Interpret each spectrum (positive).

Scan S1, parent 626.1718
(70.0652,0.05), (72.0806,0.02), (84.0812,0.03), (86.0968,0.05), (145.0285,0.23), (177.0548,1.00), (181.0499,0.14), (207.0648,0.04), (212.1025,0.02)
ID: Ion formula C27H32NO16+; adduct and structure open. Retention time: 10.3 min. Collision energy 30.
Peak formulas, by exact mass: 181.0499 C9H9O4+ | 177.0548 C10H9O3+ | 145.0285 C9H5O2+

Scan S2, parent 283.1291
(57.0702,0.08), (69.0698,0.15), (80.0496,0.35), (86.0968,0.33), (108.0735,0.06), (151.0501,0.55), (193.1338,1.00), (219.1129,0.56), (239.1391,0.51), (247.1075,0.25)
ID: Likely formula C13H18N2O5 ([M+H]+, ion C13H19N2O5+). Retention time: 10.2 min. Collision energy 30.
Candidates for C13H18N2O5 [M+H]+, with the chance of each: CCC(C)C(NC(=O)Cn1cccc1C(=O)O)C(=O)O (in silico) 13% | other 87%
Peak formulas, by exact mass: 247.1075 C13H15N2O3+ (loss of 2 H2O) | 239.1391 C12H19N2O3+ (loss of CO2) | 219.1129 C12H15N2O2+ (loss of CH2O2 + H2O) | 193.1338 C11H17N2O+ (loss of C2H2O4) | 151.0501 C7H7N2O2+ (loss of C6H12O3) | 86.0968 C5H12N+ (loss of C8H7NO5) | 80.0496 C5H6N+ | 69.0698 C5H9+ | 57.0702 C4H9+

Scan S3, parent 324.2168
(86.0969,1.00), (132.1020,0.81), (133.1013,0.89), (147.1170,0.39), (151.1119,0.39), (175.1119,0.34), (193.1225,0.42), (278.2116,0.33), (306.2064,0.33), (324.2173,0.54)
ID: [M+H]+ of C18H29NO4. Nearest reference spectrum JA-L-Ile, CCC=CCC1C(=O)CCC1CC(=O)NC(C(=O)O)C(C)CC; the fit is partial, so an isomer is as likely. Retention time: 10.3 min. Collision energy 30.
Peak formulas, by exact mass: 324.2173 precursor | 306.2064 C18H28NO3+ (loss of H2O) | 278.2116 C17H28NO2+ (loss of CH2O2) | 193.1225 C12H17O2+ (loss of C6H13NO2) | 175.1119 C12H15O+ (loss of C6H15NO3) | 151.1119 C10H15O+ (loss of C8H15NO3) | 147.1170 C11H15+ (loss of C7H15NO4) | 133.1013 C10H13+ (loss of C8H17NO4) | 132.1020 C6H14NO2+ (loss of C12H16O2) | 86.0969 C5H12N+

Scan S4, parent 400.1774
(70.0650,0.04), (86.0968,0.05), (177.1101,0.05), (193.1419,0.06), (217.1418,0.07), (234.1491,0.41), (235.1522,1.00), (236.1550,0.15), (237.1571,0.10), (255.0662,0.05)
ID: Unassigned. Retention time: 10.2 min. Collision energy 30.

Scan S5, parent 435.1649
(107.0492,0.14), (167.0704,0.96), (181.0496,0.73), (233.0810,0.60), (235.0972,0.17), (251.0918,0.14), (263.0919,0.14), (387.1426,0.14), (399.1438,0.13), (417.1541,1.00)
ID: Likely formula C22H26O9 ([M+H]+, ion C22H27O9+). Retention time: 10.3 min. Collision energy 30.
Candidates for C22H26O9 [M+H]+, with the chance of each: Ciwujiatone, COc1cc(C(=O)C2COC(c3cc(OC)c(O)c(OC)c3)C2CO)cc(OC)c1O 45% | COc1cc(C2OCC3C2COC3(O)c2cc(OC)c(O)c(OC)c2)cc(OC)c1O (in silico) 3% | other 52%
Peak formulas, by exact mass: 417.1541 C22H25O8+ (loss of H2O) | 399.1438 C22H23O7+ (loss of 2 H2O) | 263.0919 C14H15O5+ (loss of C8H12O4) | 251.0918 C13H15O5+ (loss of C9H12O4) | 235.0972 C13H15O4+ | 233.0810 C13H13O4+ | 181.0496 C9H9O4+ | 167.0704 C9H11O3+ | 107.0492 C7H7O+

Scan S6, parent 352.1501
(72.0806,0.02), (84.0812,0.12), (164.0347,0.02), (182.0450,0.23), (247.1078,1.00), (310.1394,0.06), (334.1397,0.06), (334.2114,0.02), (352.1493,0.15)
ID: Likely formula C16H21N3O6 ([M+H]+, ion C16H22N3O6+). Retention time: 10.3 min. Collision energy 30.
Peak formulas, by exact mass: 352.1493 precursor | 334.1397 C16H20N3O5+ (loss of H2O) | 310.1394 C14H20N3O5+ (loss of C2H2O) | 247.1078 C13H15N2O3+ (loss of C3H7NO3) | 182.0450 C8H8NO4+ (loss of C8H14N2O2) | 84.0812 C5H10N+

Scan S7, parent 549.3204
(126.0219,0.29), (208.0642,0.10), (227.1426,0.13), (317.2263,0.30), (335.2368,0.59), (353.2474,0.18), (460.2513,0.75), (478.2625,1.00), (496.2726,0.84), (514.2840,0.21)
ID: Likely formula C26H45NO8S ([M+NH4]+, ion C26H49N2O8S+). Retention time: 10.2 min. Collision energy 30.
Candidates for C26H45NO8S [M+NH4]+, with the chance of each: CC(CCC(=O)NCCS(=O)(=O)O)C1CCC2C3C(O)CC4C(O)C(O)CCC4(C)C3CC(O)C12C 10% | CC(CCC(=O)NCCS(=O)(=O)O)C1CCC2(O)C3C(O)CC4CC(O)CC(O)C4(C)C3CCC12C 5% | CC(CCC(=O)NCCS(=O)(=O)O)C1CCC2C3C(O)C(O)C4CC(O)CCC4(C)C3CC(O)C12C (in silico) 3% | other 82%
Peak formulas, by exact mass: 514.2840 C26H44NO7S+ (loss of H2O + NH3) | 496.2726 C26H42NO6S+ (loss of 2 H2O + NH3) | 478.2625 C26H40NO5S+ (loss of H9NO3) | 460.2513 C26H38NO4S+ (loss of H11NO4) | 317.2263 C16H33N2O2S+ | 227.1426 C16H19O+ | 208.0642 C7H14NO4S+ | 126.0219 C2H8NO3S+

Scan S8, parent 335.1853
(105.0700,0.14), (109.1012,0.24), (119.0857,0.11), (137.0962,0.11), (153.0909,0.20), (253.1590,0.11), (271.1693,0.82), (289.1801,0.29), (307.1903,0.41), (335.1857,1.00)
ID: Ion formula C19H27O5+; adduct and structure open. Retention time: 10.1 min. Collision energy 30.
Peak formulas, by exact mass: 335.1857 precursor | 307.1903 C18H27O4+ (loss of CO) | 289.1801 C18H25O3+ (loss of CH2O2) | 271.1693 C18H23O2+ (loss of CH2O2 + H2O) | 253.1590 C18H21O+ (loss of CH6O4) | 153.0909 C9H13O2+ (loss of C10H14O3) | 137.0962 C9H13O+ (loss of C10H14O4) | 119.0857 C9H11+ | 109.1012 C8H13+ | 105.0700 C8H9+

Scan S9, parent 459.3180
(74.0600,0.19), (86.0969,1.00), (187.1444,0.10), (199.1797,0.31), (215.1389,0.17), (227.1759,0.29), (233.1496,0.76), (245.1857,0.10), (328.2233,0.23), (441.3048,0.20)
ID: Likely formula C22H42N4O6 ([M+H]+, ion C22H43N4O6+). Retention time: 10.3 min. Collision energy 30.
Peak formulas, by exact mass: 328.2233 C16H30N3O4+ (loss of C6H13NO2) | 245.1857 C12H25N2O3+ | 233.1496 C10H21N2O4+ | 227.1759 C12H23N2O2+ | 215.1389 C10H19N2O3+ | 199.1797 C11H23N2O+ | 187.1444 C9H19N2O2+ | 86.0969 C5H12N+ | 74.0600 C3H8NO+

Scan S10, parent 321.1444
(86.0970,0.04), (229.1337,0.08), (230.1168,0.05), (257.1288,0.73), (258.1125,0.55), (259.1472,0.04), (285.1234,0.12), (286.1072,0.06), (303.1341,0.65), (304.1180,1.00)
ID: Ion formula C16H21N2O5+; adduct and structure open. Retention time: 10.3 min. Collision energy 30.
Peak formulas, by exact mass: 304.1180 C16H18NO5+ (loss of NH3) | 303.1341 C16H19N2O4+ (loss of H2O) | 286.1072 C16H16NO4+ (loss of H2O + NH3) | 285.1234 C16H17N2O3+ (loss of 2 H2O) | 258.1125 C15H16NO3+ (loss of CH5NO2) | 257.1288 C15H17N2O2+ (loss of CH2O2 + H2O) | 230.1168 C14H16NO2+ (loss of C2H5NO3) | 229.1337 C14H17N2O+ (loss of C2H4O4)

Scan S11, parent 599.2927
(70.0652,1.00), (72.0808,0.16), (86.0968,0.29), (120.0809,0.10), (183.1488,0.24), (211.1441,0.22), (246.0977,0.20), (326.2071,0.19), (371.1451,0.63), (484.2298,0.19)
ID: Likely formula C27H42N4O11 ([M+H]+, ion C27H43N4O11+). Retention time: 10.2 min. Collision energy 30.
Peak formulas, by exact mass: 484.2298 C22H34N3O9+ (loss of C5H9NO2) | 371.1451 C16H23N2O8+ | 326.2071 C16H28N3O4+ | 246.0977 C10H16NO6+ | 211.1441 C11H19N2O2+ | 183.1488 C10H19N2O+ | 120.0809 C8H10N+ | 86.0968 C5H12N+ | 72.0808 C4H10N+ | 70.0652 C4H8N+

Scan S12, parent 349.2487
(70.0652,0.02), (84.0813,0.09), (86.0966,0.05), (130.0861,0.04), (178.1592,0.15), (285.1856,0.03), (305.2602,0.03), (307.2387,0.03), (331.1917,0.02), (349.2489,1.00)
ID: Tentative composition C20H33N2O3+. Retention time: 10.2 min. Collision energy 30.
Peak formulas, by exact mass: 349.2489 precursor | 307.2387 C18H31N2O2+ (loss of C2H2O) | 285.1856 C19H25O2+ (loss of CH8N2O) | 178.1592 C12H20N+ (loss of C8H13NO3) | 130.0861 C6H12NO2+ | 86.0966 C5H12N+ | 84.0813 C5H10N+ | 70.0652 C4H8N+

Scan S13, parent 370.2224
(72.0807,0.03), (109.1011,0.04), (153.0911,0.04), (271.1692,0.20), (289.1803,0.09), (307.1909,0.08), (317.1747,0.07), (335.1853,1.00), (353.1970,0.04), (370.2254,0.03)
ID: Tentative composition C19H32NO6+. Retention time: 10.1 min. Collision energy 30.
Peak formulas, by exact mass: 370.2254 precursor | 335.1853 C19H27O5+ (loss of H2O + NH3) | 317.1747 C19H25O4+ (loss of 2 H2O + NH3) | 307.1909 C18H27O4+ (loss of CH5NO2) | 289.1803 C18H25O3+ (loss of CH7NO3) | 271.1692 C18H23O2+ (loss of CH9NO4)

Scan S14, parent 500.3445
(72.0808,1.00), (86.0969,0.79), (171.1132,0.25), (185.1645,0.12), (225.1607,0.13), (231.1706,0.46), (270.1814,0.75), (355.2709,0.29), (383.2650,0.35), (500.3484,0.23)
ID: Likely formula C24H45N5O6 ([M+H]+, ion C24H46N5O6+). Class: Polypeptides. Retention time: 10.1 min. Collision energy 30.
Peak formulas, by exact mass: 500.3484 precursor | 383.2650 C19H35N4O4+ (loss of C5H11NO2) | 355.2709 C18H35N4O3+ (loss of C6H11NO3) | 270.1814 C13H24N3O3+ | 231.1706 C11H23N2O3+ | 225.1607 C12H21N2O2+ | 185.1645 C10H21N2O+ | 171.1132 C8H15N2O2+ | 86.0969 C5H12N+ | 72.0808 C4H10N+

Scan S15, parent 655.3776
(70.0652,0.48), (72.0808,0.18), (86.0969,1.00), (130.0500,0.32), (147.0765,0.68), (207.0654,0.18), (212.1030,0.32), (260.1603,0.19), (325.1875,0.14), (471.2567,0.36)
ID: Likely formula C29H50N8O9 ([M+H]+, ion C29H51N8O9+). Class: Polypeptides. Retention time: 10.3 min. Collision energy 30.
Peak formulas, by exact mass: 471.2567 C20H35N6O7+ (loss of C9H16N2O2) | 260.1603 C11H22N3O4+ | 212.1030 C9H14N3O3+ | 207.0654 C11H11O4+ | 147.0765 C5H11N2O3+ | 130.0500 C5H8NO3+ | 86.0969 C5H12N+ | 72.0808 C4H10N+ | 70.0652 C4H8N+

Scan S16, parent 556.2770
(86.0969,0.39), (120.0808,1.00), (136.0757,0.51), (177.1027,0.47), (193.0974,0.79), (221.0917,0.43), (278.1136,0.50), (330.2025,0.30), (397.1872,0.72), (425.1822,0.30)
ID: [M+H]+ of C28H37N5O7. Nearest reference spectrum Leu-enkephalin, CC(C)CC(NC(=O)C(Cc1ccccc1)NC(=O)CNC(=O)CNC(=O)C(N)Cc1ccc(O)cc1)C(=O)O; the fit is partial, so an isomer is as likely. Retention time: 10.2 min. Collision energy 30.
Peak formulas, by exact mass: 425.1822 C22H25N4O5+ (loss of C6H13NO2) | 397.1872 C21H25N4O4+ (loss of C7H13NO3) | 278.1136 C13H16N3O4+ | 221.0917 C11H13N2O3+ | 177.1027 C10H13N2O+ | 136.0757 C8H10NO+ | 120.0808 C8H10N+ | 86.0969 C5H12N+

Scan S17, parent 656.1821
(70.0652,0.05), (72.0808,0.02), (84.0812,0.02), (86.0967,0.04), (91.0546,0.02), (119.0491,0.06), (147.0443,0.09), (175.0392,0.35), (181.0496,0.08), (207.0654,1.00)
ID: Likely formula C28H30O17 ([M+NH4]+, ion C28H34NO17+). Class: Organooxygen compounds. Retention time: 10.1 min. Collision energy 30.
Peak formulas, by exact mass: 207.0654 C11H11O4+ | 181.0496 C9H9O4+ | 175.0392 C10H7O3+ | 147.0443 C9H7O2+ | 119.0491 C8H7O+

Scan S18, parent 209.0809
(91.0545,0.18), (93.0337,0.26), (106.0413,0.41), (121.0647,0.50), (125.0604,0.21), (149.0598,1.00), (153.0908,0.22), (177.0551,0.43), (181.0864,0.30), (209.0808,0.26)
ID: Ion formula C11H13O4+; adduct and structure open. Retention time: 10.3 min. Collision energy 30.
Peak formulas, by exact mass: 209.0808 precursor | 181.0864 C10H13O3+ (loss of CO) | 177.0551 C10H9O3+ (loss of CH4O) | 153.0908 C9H13O2+ (loss of C2O2) | 149.0598 C9H9O2+ (loss of C2H4O2) | 125.0604 C7H9O2+ (loss of C4H4O2) | 121.0647 C8H9O+ (loss of C3H4O3) | 106.0413 C7H6O+• | 93.0337 C6H5O+ (loss of C5H8O3) | 91.0545 C7H7+ (loss of C4H6O4)

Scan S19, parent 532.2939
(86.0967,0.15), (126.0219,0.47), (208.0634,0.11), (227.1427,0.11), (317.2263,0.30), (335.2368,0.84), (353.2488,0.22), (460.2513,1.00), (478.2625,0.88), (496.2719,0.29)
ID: Likely formula C26H45NO8S ([M+H]+, ion C26H46NO8S+). Retention time: 10.2 min. Collision energy 30.
Candidates for C26H45NO8S [M+H]+, with the chance of each: CC(CCC(=O)NCCS(=O)(=O)O)C1CCC2C3C(O)CC4C(O)C(O)CCC4(C)C3CC(O)C12C 9% | CC(CCC(=O)NCCS(=O)(=O)O)C1CCC2(O)C3C(O)CC4CC(O)CC(O)C4(C)C3CCC12C 5% | CC(CC(O)C(=O)NCCS(=O)(=O)O)C1CC(O)C2C3C(O)CC4CC(O)CCC4(C)C3CCC12C 5% | CC(CCC(=O)NCCS(=O)(=O)O)C1CCC2C3C(O)C(O)C4CC(O)CCC4(C)C3CC(O)C12C (in silico) 3% | other 78%
Peak formulas, by exact mass: 496.2719 C26H42NO6S+ (loss of 2 H2O) | 478.2625 C26H40NO5S+ (loss of 3 H2O) | 460.2513 C26H38NO4S+ (loss of H8O4) | 353.2488 C24H33O2+ (loss of C2H13NO6S) | 335.2368 C24H31O+ (loss of C2H15NO7S) | 317.2263 C24H29+ | 227.1427 C16H19O+ | 208.0634 C7H14NO4S+ | 126.0219 C2H8NO3S+ | 86.0967 C5H12N+

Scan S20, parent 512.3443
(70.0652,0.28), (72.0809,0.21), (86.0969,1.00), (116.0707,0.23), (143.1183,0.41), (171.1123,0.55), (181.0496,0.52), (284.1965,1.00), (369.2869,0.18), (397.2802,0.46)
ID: Likely formula C25H45N5O6 ([M+H]+, ion C25H46N5O6+). Retention time: 10.2 min. Collision energy 30.
Peak formulas, by exact mass: 397.2802 C20H37N4O4+ (loss of C5H9NO2) | 369.2869 C19H37N4O3+ (loss of C6H9NO3) | 284.1965 C14H26N3O3+ | 181.0496 C9H9O4+ | 171.1123 C8H15N2O2+ | 143.1183 C7H15N2O+ | 116.0707 C5H10NO2+ | 86.0969 C5H12N+ | 72.0809 C4H10N+ | 70.0652 C4H8N+

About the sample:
Mass spectrometer: Thermo Q Exactive Orbitrap
Run type: pooled QC
Run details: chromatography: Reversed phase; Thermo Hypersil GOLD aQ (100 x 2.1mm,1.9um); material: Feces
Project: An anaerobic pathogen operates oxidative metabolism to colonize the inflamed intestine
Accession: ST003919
